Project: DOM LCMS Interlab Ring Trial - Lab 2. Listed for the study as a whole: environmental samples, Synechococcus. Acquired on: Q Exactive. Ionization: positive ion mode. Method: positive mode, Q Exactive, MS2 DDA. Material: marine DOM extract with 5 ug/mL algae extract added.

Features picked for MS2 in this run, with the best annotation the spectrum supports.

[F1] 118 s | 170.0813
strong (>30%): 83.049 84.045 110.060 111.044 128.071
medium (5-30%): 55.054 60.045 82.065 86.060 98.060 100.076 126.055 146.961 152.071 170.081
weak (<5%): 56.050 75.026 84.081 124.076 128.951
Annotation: The ion is C8H12NO3+. Possibly formed in the source.
Peak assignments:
55.054 C4H7+
60.045 C2H6NO+
82.065 C5H8N+ (C3H4O3 lost)
83.049 C5H7O+ (C3H5NO2 lost)
84.045 C4H6NO+ (C4H6O2 lost)
86.060 C4H8NO+ (C4H4O2 lost)
98.060 C5H8NO+ (C3H4O2 lost)
100.076 C5H10NO+ (C3H2O2 lost)
110.060 C6H8NO+ (C2H4O2 lost)
111.044 C6H7O2+ (C2H5NO lost)
126.055 C6H8NO2+ (C2H4O lost)
128.071 C6H10NO2+ (C2H2O lost)
152.071 C8H10NO2+ (H2O lost)
170.081 precursor

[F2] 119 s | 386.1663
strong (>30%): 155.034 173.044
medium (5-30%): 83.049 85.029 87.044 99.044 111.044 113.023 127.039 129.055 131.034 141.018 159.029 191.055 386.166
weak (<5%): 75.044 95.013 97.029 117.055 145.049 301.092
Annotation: Likely formula C14H24O11 ([M+NH4]+, ion C14H28NO11+). Class: Organooxygen compounds.
Peak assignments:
75.044 C3H7O2+
83.049 C5H7O+
85.029 C4H5O2+
87.044 C4H7O2+
99.044 C5H7O2+
111.044 C6H7O2+
113.023 C5H5O3+
127.039 C6H7O3+
129.055 C6H9O3+
131.034 C5H7O4+
141.018 C6H5O4+
145.049 C6H9O4+
155.034 C7H7O4+
159.029 C6H7O5+
173.044 C7H9O5+
191.055 C7H11O6+
386.166 precursor

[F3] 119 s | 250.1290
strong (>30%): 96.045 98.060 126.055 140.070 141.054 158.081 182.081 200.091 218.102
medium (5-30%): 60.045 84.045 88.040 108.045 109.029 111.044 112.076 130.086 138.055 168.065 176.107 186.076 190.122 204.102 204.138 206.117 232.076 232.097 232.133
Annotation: Likely formula C10H19NO6 ([M+H]+, ion C10H20NO6+). Class: Organooxygen compounds.
Peak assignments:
60.045 C2H6NO+
84.045 C4H6NO+
88.040 C3H6NO2+
96.045 C5H6NO+
98.060 C5H8NO+
108.045 C6H6NO+
109.029 C6H5O2+
111.044 C6H7O2+
112.076 C6H10NO+
126.055 C6H8NO2+
130.086 C6H12NO2+
138.055 C7H8NO2+
140.070 C7H10NO2+
141.054 C7H9O3+
158.081 C7H12NO3+ (C3H8O3 lost)
168.065 C8H10NO3+ (C2H10O3 lost)
182.081 C9H12NO3+ (CH8O3 lost)
186.076 C8H12NO4+ (C2H8O2 lost)
200.091 C9H14NO4+ (CH6O2 lost)
218.102 C9H16NO5+ (CH4O lost)

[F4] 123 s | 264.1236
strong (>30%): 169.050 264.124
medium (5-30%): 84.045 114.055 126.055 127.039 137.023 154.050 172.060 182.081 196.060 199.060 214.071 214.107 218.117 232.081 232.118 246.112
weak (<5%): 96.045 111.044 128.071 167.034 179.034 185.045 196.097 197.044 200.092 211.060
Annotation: The ion is C14H18NO4+.
Peak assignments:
84.045 C4H6NO+
96.045 C5H6NO+
111.044 C6H7O2+
114.055 C5H8NO2+
126.055 C6H8NO2+
127.039 C6H7O3+
128.071 C6H10NO2+
137.023 C7H5O3+
154.050 C7H8NO3+
167.034 C8H7O4+ (C6H11N lost)
169.050 C8H9O4+ (C6H9N lost)
172.060 C7H10NO4+ (C7H8 lost)
179.034 C9H7O4+ (C5H11N lost)
182.081 C9H12NO3+ (C5H6O lost)
196.060 C9H10NO4+ (C5H8 lost)
196.097 C10H14NO3+ (C4H4O lost)
200.092 C9H14NO4+ (C5H4 lost)
214.107 C10H16NO4+ (C4H2 lost)
218.117 C13H16NO2+ (CH2O2 lost)
246.112 C14H16NO3+ (H2O lost)
264.124 precursor

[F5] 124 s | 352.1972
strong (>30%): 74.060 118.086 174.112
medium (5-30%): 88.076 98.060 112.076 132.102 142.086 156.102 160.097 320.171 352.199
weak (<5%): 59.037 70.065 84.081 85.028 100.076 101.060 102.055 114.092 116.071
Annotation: Likely formula C15H29NO8 ([M+H]+, ion C15H30NO8+).
Peak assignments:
74.060 C3H8NO+
85.028 C4H5O2+
88.076 C4H10NO+
98.060 C5H8NO+
100.076 C5H10NO+
102.055 C4H8NO2+
112.076 C6H10NO+
116.071 C5H10NO2+
118.086 C5H12NO2+
132.102 C6H14NO2+
142.086 C7H12NO2+
156.102 C8H14NO2+
160.097 C7H14NO3+
174.112 C8H16NO3+
320.171 C14H26NO7+ (CH4O lost)
352.199 precursor
